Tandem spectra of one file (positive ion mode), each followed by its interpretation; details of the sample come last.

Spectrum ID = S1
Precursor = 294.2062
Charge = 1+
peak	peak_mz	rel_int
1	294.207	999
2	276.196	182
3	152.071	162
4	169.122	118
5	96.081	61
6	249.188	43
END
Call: The ion is C17H28NO3+. Confidence 1.00. Retention time: 455 s.
Assigned peaks: 294.207 = C17H28NO3+ precursor; 276.196 = C17H26NO2+ (H2O lost); 169.122 = C10H17O2+; 152.071 = C8H10NO2+; 96.081 = C6H10N+

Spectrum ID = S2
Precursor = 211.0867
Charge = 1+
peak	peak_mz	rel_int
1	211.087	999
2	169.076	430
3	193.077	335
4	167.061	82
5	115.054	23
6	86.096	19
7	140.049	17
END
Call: Best structure, with high confidence: 1-acetyl beta carboline, CC(=O)c1nccc2c1[nH]c1ccccc12 (C13H10N2O, [M+H]+). Class: Harmala alkaloids. Confidence 0.92. Retention time: 456 s.
Possible structures for C13H10N2O [M+H]+ (probability): 92% 1-acetyl beta carboline, CC(=O)c1nccc2c1[nH]c1ccccc12; 8% other
Assigned peaks: 211.087 = C13H11N2O+ precursor; 193.077 = C13H9N2+ (H2O lost); 169.076 = C11H9N2+ (C2H2O lost); 167.061 = C11H7N2+ (C2H4O lost); 115.054 = C9H7+ (C4H4N2O lost)

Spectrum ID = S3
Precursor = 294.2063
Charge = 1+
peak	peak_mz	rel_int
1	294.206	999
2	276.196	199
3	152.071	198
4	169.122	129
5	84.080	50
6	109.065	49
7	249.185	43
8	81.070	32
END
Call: The ion is C17H28NO3+. Confidence 1.00. Retention time: 456 s.
Assigned peaks: 294.206 = C17H28NO3+ precursor; 276.196 = C17H26NO2+ (H2O lost); 249.185 = C16H25O2+ (CH3NO lost); 169.122 = C10H17O2+; 152.071 = C8H10NO2+; 109.065 = C7H9O+; 84.080 = C5H10N+; 81.070 = C6H9+

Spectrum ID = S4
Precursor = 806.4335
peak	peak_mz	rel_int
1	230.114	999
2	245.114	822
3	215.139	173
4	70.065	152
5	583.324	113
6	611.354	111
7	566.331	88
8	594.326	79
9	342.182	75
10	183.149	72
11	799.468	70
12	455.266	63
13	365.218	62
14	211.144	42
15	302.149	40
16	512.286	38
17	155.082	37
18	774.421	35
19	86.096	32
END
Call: Unknown. Retention time: 458 s.

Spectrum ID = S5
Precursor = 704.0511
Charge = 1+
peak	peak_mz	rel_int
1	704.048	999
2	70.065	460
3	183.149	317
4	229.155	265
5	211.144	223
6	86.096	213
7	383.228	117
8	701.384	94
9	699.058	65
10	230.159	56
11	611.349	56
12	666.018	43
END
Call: Best formula C18H20F3N3O23 as [M+H]+; not identified further. Retention time: 481 s.
Assigned peaks: 704.048 = C18H21F3N3O23+ precursor; 86.096 = C5H12N+; 70.065 = C4H8N+

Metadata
Organism or sample type: Burkholderia multivorans
Mass spectrometer: impact II
Treatment: untreated control
Time: 24 h
Extract: solid-phase extraction
Medium: LB
Strain: ATCC17616
Title: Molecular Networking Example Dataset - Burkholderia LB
Tags: Burkholderia, ornibactin
Repository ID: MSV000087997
